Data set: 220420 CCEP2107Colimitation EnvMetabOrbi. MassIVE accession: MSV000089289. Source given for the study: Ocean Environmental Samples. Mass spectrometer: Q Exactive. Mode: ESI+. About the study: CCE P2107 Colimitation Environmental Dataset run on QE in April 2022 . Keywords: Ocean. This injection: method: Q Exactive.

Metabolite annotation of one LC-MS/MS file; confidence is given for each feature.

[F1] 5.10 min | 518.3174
m/z 501.2868 [9]; 231.1595 [6] C12H23O4+; 187.1331 [8] C10H19O3+; 177.1124 [13] C8H17O4+; 151.0967 [5] C6H15O4+; 147.1017 [6] C7H15O3+; 147.0651 [5] C6H11O4+; 143.1068 [19] C8H15O2+; 133.0860 [82]; 131.0704 [5] C6H11O3+; 103.0755 [7] C5H11O2+; 103.0391 [43] C4H7O3+; 99.0805 [22] C6H11O+; 89.0598 [100] C4H9O2+; 87.0442 [22] C4H7O2+; 81.0701 [11] C6H9+.
Which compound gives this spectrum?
Ion C22H48NO12+, likely [M+NH4]+ of C22H44O12; structure open.

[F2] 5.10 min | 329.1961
m/z 311.1856 [28] C17H27O5+ loss of H2O; 293.1750 [56] C17H25O4+ loss of 2 H2O; 275.1644 [57] C17H23O3+ loss of 3 H2O; 267.1592 [56] C15H23O4+ loss of C2H6O2; 257.1539 [29] C17H21O2+ loss of H8O4; 255.1231 [36] C13H19O5+ loss of C4H10O; 249.1488 [100] C15H21O3+ loss of C2H8O3; 247.1695 [40] C16H23O2+ loss of CH6O4; 237.1122 [37]; 231.1382 [47] C15H19O2+ loss of C2H10O4; 229.1590 [29] C16H21O+ loss of CH8O5; 221.1537 [36] C14H21O2+ loss of C3H8O4; 219.1021 [36]; 203.1433 [80] C14H19O+ loss of C3H10O5; 191.1069 [47]; 165.0912 [37] C10H13O2+ loss of C7H16O4; 135.0807 [40] C9H11O+ loss of C8H18O5; 107.0856 [38] C8H11+.
What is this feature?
Composition C17H29O6+; not identified further.

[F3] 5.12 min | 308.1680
m/z 308.1681 [17] precursor; 221.0997 [100] C13H17OS+ loss of C4H9NO; 203.0890 [6] C13H15S+ loss of C4H11NO2; 159.0654 [27]; 151.0214 [47] C8H7OS+ loss of C9H19NO; 117.0547 [6]; 88.0758 [7] C4H10NO+.
What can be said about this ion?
Composition C17H26NO2S+; not identified further.

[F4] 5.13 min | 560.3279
m/z 305.1600 [14] C14H25O7+; 261.1334 [23] C12H21O6+; 217.1072 [16] C10H17O5+; 177.1124 [14] C8H17O4+; 175.0968 [9] C8H15O4+; 173.0810 [100] C8H13O4+; 157.0866 [7] C8H13O3+; 155.0704 [50] C8H11O3+; 133.0860 [54]; 131.0703 [9] C6H11O3+; 127.0753 [12] C7H11O2+; 117.0545 [7] C5H9O3+; 111.0441 [14] C6H7O2+; 103.0391 [35] C4H7O3+; 99.0806 [8] C6H11O+; 99.0442 [24] C5H7O2+; 89.0599 [89] C4H9O2+; 87.0442 [38] C4H7O2+.
What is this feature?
Ion C24H50NO13+, likely [M+NH4]+ of C24H46O13; structure open.
Ranked candidates for C24H46O13 [M+NH4]+: O=C(O)CCCCC(=O)OCCOCCOCCOCCOCCOCCOCCOCCOCCO: 0.42; something else: 0.58

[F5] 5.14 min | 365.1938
m/z 365.1939 [100] precursor; 347.1835 [13] C18H28NaO5+ loss of H2O; 329.1720 [2]; 321.1663 [1]; 307.1515 [11] C15H24NaO5+ loss of C3H6O; 303.1926 [1] C17H28NaO3+ loss of CH2O3; 289.1414 [3] C15H22NaO4+ loss of C3H8O2; 249.1100 [1] C12H18NaO4+ loss of C6H12O2; 214.1526 [1]; 133.0862 [1]; 103.0754 [1] C5H11O2+; 89.0599 [3] C4H9O2+.
What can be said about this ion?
Ion C18H30NaO6+, likely [M+Na]+ of C18H30O6; structure open.
Ranked candidates for C18H30O6 [M+Na]+: 2,3-Dinor-TXB2 (LMFA03030003), CCCCCC(O)C=CC1OC(O)CC(O)C1CC=CCC(=O)O: 0.06; 2,3-Dinor-6-keto-prostaglandin F1 a, CCCCCC(O)C=CC1C(O)CC(O)C1CC(=O)CCC(=O)O: 0.05; something else: 0.89

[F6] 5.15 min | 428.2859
m/z 307.1753 [17]; 283.1761 [4] C12H27O7+ loss of C7H15NO2; 219.1231 [21] C10H19O5+; 175.0967 [7] C8H15O4+; 173.1175 [14] C9H17O3+; 173.0813 [5] C8H13O4+; 133.0860 [11]; 131.0704 [33] C6H11O3+; 129.0909 [4] C7H13O2+; 113.0598 [8] C6H9O2+; 89.0598 [16] C4H9O2+; 87.0442 [100] C4H7O2+.
Which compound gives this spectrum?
Ion C19H42NO9+, likely [M+NH4]+ of C19H38O9; structure open. Likely class: Carboxylic acids and derivatives.
Ranked candidates for C19H38O9 [M+NH4]+: CC(=O)OCCOCCOCCOCCOCCOCCOCCOC(C)C: 0.18; COC(=O)CCOCCOCCOCCOCCOCCOCCOC(C)C: 0.04; CC(C)(C)OC(=O)CCOCCOCCOCCOCCOCCOCCO: 0.03; something else: 0.75

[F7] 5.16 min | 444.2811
m/z 444.2794 [4] precursor; 147.1018 [15] C7H15O3+; 133.0861 [22]; 103.0755 [32] C5H11O2+; 101.0598 [15] C5H9O2+; 89.0599 [45] C4H9O2+; 87.0443 [100] C4H7O2+.
Annotation?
Ion C19H42NO10+, likely [M+NH4]+ of C19H38O10; structure open.
Ranked candidates for C19H38O10 [M+NH4]+: COCCOCCOCCOCCOCCOCCOCCOCCC(=O)OC: 0.32; something else: 0.68

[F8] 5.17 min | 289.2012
m/z 253.1800 [25] C15H25O3+ loss of 2 H2O; 235.1696 [18] C15H23O2+ loss of 3 H2O; 215.1280 [16] C11H19O4+ loss of C4H10O; 213.1487 [42] C12H21O3+ loss of C3H8O2; 197.1174 [70]; 195.1381 [31] C12H19O2+ loss of C3H10O3; 179.1068 [22]; 169.1225 [100] C10H17O2+ loss of C5H12O3; 153.0912 [26] C9H13O2+ loss of C6H16O3; 151.1119 [41] C10H15O+ loss of C5H14O4; 149.1326 [14] C11H17+ loss of C4H12O5; 139.0755 [17] C8H11O2+ loss of C7H18O3; 137.0962 [16] C9H13O+ loss of C6H16O4; 135.1169 [16] C10H15+ loss of C5H14O5; 123.1169 [99] C9H15+ loss of C6H14O5; 109.1013 [20] C8H13+ loss of C7H16O5; 107.0856 [39] C8H11+ loss of C7H18O5; 83.0857 [25] C6H11+.
What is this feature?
Ion C15H29O5+, likely [M+H]+ of C15H28O5; structure open.

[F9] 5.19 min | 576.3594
m/z 576.3618 [10] precursor; 559.3307 [4]; 219.1236 [4] C10H19O5+; 177.1120 [12] C8H17O4+; 175.0966 [15] C8H15O4+; 143.1070 [5] C8H15O2+; 133.0861 [63]; 131.0705 [17] C6H11O3+; 117.0547 [12] C5H9O3+; 113.0600 [8] C6H9O2+; 103.0390 [16] C4H7O3+; 99.0807 [12] C6H11O+; 99.0442 [18] C5H7O2+; 89.0599 [88] C4H9O2+; 87.0442 [100] C4H7O2+; 81.0701 [6] C6H9+.
Best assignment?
Ion C25H54NO13+, likely [M+NH4]+ of C25H50O13; structure open.
Ranked candidates for C25H50O13 [M+NH4]+: COCCOCCOCCOCCOCCOCCOCCOCCOCCOCCOCCC(=O)OC: 0.05; OCCOCCOCCOCCOCCOCCOCCOCCOCCOCCOCCOCC1CO1: 0.05; CCOC(=O)CCOCCOCCOCCOCCOCCOCCOCCOCCOCCOCCO: 0.05; COCCOCCOCCOCCOCCOCCOCCOCCOCCOCCOCCOC(C)=O: 0.03; something else: 0.82

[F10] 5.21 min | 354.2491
m/z 337.2224 [14] C16H33O7+ loss of NH3; 187.1332 [6] C10H19O3+ loss of C6H17NO4; 143.1068 [100] C8H15O2+; 133.0861 [14]; 99.0806 [6] C6H11O+; 89.0599 [21] C4H9O2+; 87.0442 [6] C4H7O2+; 83.0857 [12] C6H11+.
Which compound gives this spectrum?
Ion C16H36NO7+, likely [M+NH4]+ of C16H32O7; structure open.
Ranked candidates for C16H32O7 [M+NH4]+: CCCCCC(=O)OCCOCCOCCOCCOCCO: 0.11; something else: 0.89

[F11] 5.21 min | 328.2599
m/z 328.2596 [57] precursor; 311.1492 [10]; 310.2491 [5] C17H32N3O2+ loss of H2O; 293.1390 [8]; 275.1282 [5]; 266.1747 [5]; 265.1441 [5]; 247.1342 [9]; 241.1546 [32] C12H21N2O3+ loss of C5H13N; 224.1288 [11]; 206.1185 [6]; 198.1491 [100] C11H20NO2+ loss of C6H14N2O; 170.1541 [48] C10H20NO+ loss of C7H14N2O2; 131.1181 [10] C6H15N2O+ loss of C11H19NO2; 114.0915 [89] C6H12NO+; 96.0811 [9] C6H10N+; 89.0603 [6]; 88.1125 [7] C5H14N+.
Which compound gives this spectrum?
Ion C17H34N3O3+, likely [M+H]+ of C17H33N3O3; structure open.

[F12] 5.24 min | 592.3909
m/z 575.3644 [11] C26H55O13+ loss of NH3; 231.1595 [6] C12H23O4+; 187.1330 [11] C10H19O3+; 177.1123 [15] C8H17O4+; 143.1068 [17] C8H15O2+; 133.0860 [76]; 131.0704 [4] C6H11O3+; 117.0911 [11] C6H13O2+; 99.0806 [23] C6H11O+; 89.0599 [100] C4H9O2+; 87.0443 [17] C4H7O2+; 81.0701 [12] C6H9+.
Which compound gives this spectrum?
Ion C26H58NO13+, likely [M+NH4]+ of C26H54O13; structure open.

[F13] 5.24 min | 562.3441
m/z 545.3142 [7]; 231.1592 [5] C12H23O4+; 187.1330 [10] C10H19O3+; 177.1124 [15] C8H17O4+; 147.0654 [5] C6H11O4+; 143.1069 [13] C8H15O2+; 133.0861 [77]; 131.0703 [6] C6H11O3+; 103.0754 [5] C5H11O2+; 103.0391 [43] C4H7O3+; 99.0806 [23] C6H11O+; 89.0599 [100] C4H9O2+; 87.0443 [24] C4H7O2+; 81.0702 [11] C6H9+.
What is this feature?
Ion C24H52NO13+, likely [M+NH4]+ of C24H48O13; structure open.

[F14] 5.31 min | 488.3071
m/z 177.1123 [6] C8H17O4+; 147.1017 [9] C7H15O3+; 133.0860 [30]; 103.0754 [14] C5H11O2+; 103.0392 [5] C4H7O3+; 101.0598 [100] C5H9O2+; 89.0598 [54] C4H9O2+; 87.0442 [32] C4H7O2+.
Annotation?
Ion C21H46NO11+, likely [M+NH4]+ of C21H42O11; structure open.

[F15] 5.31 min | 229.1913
m/z 229.1913 [33] precursor; 212.1647 [100] C12H22NO2+ loss of NH3; 194.1541 [12] C12H20NO+ loss of H2O + NH3; 184.1698 [6] C11H22NO+ loss of CH3NO; 167.1432 [5] C11H19O+ loss of CH6N2O; 166.1592 [18] C11H20N+ loss of CH5NO2; 149.1328 [12] C11H17+ loss of CH8N2O2; 83.0857 [5] C6H11+ loss of C6H14N2O2.
What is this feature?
Composition C12H25N2O2+; not identified further.
Ranked candidates: Dodecanediamide, NC(=O)CCCCCCCCCCC(N)=O as [M+H]+: 0.44; 2,9-dimethyldecanediamide, CC(CCCCCCC(C)C(N)=O)C(N)=O as [M+H]+: 0.06; azacyclotridecane-2,13-dione, O=C1CCCCCCCCCCC(=O)N1 as [M+NH4]+: 0.04; something else: 0.46

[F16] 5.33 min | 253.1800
m/z 253.1800 [7] precursor; 193.1589 [8] C13H21O+ loss of C2H4O2; 191.1432 [12] C13H19O+ loss of C2H6O2; 189.1641 [7] C14H21+ loss of CH2O2 + H2O; 179.1068 [6] C11H15O2+ loss of C4H10O; 163.1483 [51] C12H19+ loss of C3H6O3; 153.0912 [77] C9H13O2+ loss of C6H12O; 139.0755 [20] C8H11O2+ loss of C7H14O; 135.1169 [10] C10H15+ loss of C5H10O3; 133.1014 [9]; 125.0963 [23] C8H13O+ loss of C7H12O2; 123.1171 [5] C9H15+ loss of C6H10O3; 121.1013 [42] C9H13+ loss of C6H12O3; 109.1013 [21] C8H13+ loss of C7H12O3; 107.0856 [100] C8H11+ loss of C7H14O3; 95.0857 [14] C7H11+ loss of C8H14O3; 93.0700 [13] C7H9+ loss of C8H16O3; 83.0858 [32] C6H11+ loss of C9H14O3.
Annotation?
Composition C15H25O3+; not identified further.

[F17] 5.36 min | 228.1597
m/z 228.1599 [21] precursor; 211.1331 [26] C12H19O3+ loss of NH3; 210.1493 [9] C12H20NO2+ loss of H2O; 193.1225 [21] C12H17O2+ loss of H2O + NH3; 175.1119 [26] C12H15O+ loss of 2 H2O + NH3; 165.1277 [44] C11H17O+ loss of CH5NO2; 157.1014 [18] C12H13+ loss of H9NO3; 149.0599 [5]; 147.1170 [100] C11H15+ loss of CH7NO3; 133.1013 [7]; 123.1170 [16] C9H15+ loss of C3H7NO3; 121.1013 [10] C9H13+ loss of C3H9NO3; 119.0857 [13] C9H11+ loss of C3H11NO3; 107.0858 [6] C8H11+ loss of C4H11NO3; 105.0700 [14] C8H9+ loss of C4H13NO3; 97.0649 [4] C6H9O+ loss of C6H13NO2; 91.0543 [10] C7H7+ loss of C5H15NO3; 81.0701 [16] C6H9+ loss of C6H13NO3.
What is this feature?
Composition C12H22NO3+; not identified further.

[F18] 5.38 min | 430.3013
m/z 430.3013 [23] precursor; 413.2748 [9] C19H41O9+ loss of NH3; 239.1497 [30] C10H23O6+ loss of C9H21NO3; 177.1122 [11] C8H17O4+; 161.1174 [25] C8H17O3+; 147.1017 [35] C7H15O3+; 143.1068 [19] C8H15O2+; 133.0860 [56]; 131.1066 [12] C7H15O2+; 117.0911 [94] C6H13O2+; 103.0755 [100] C5H11O2+; 99.0443 [4] C5H7O2+; 89.0598 [97] C4H9O2+; 88.0758 [38]; 87.0806 [5] C5H11O+; 87.0442 [29] C4H7O2+.
What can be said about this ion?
Composition C19H44NO9+; not identified further. Likely class: Organooxygen compounds.

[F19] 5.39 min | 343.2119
m/z 307.1906 [68] C18H27O4+ loss of 2 H2O; 289.1800 [77] C18H25O3+ loss of 3 H2O; 263.1645 [55] C16H23O3+ loss of C2H8O3; 261.1853 [65] C17H25O2+ loss of CH6O4; 251.1280 [69]; 245.1539 [54] C16H21O2+ loss of C2H10O4; 233.1175 [44]; 225.1125 [42] C12H17O4+ loss of C6H14O2; 221.1539 [79] C14H21O2+ loss of C4H10O4; 217.1590 [66] C15H21O+ loss of C3H10O5; 205.1226 [83]; 195.1382 [60] C12H19O2+ loss of C6H12O4; 187.1119 [41] C13H15O+ loss of C5H16O5; 179.1068 [100] C11H15O2+ loss of C7H16O4; 159.1171 [46] C12H15+ loss of C6H16O6; 149.0963 [61] C10H13O+ loss of C8H18O5; 139.0755 [65] C8H11O2+; 107.0857 [51] C8H11+.
Identity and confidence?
Composition C18H31O6+; not identified further.

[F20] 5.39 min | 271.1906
m/z 253.1804 [18] C15H25O3+ loss of H2O; 215.1281 [10] C11H19O4+ loss of C4H8; 213.1488 [10] C12H21O3+ loss of C3H6O; 191.1433 [15] C13H19O+ loss of C2H8O3; 171.1018 [20] C9H15O3+ loss of C6H12O; 169.1225 [58] C10H17O2+ loss of C5H10O2; 163.1483 [61] C12H19+ loss of C3H8O4; 153.0912 [100] C9H13O2+ loss of C6H14O2; 151.1119 [24] C10H15O+ loss of C5H12O3; 139.0755 [22] C8H11O2+ loss of C7H16O2; 125.0962 [34] C8H13O+ loss of C7H14O3; 123.1169 [96] C9H15+ loss of C6H12O4; 121.1013 [37] C9H13+ loss of C6H14O4; 109.1013 [16] C8H13+ loss of C7H14O4; 107.0857 [89] C8H11+ loss of C7H16O4; 95.0856 [11] C7H11+ loss of C8H16O4; 93.0700 [11] C7H9+ loss of C8H18O4; 83.0858 [25] C6H11+ loss of C9H16O4.
Identity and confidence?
Ion C15H27O4+, likely [M+H]+ of C15H26O4; structure open.
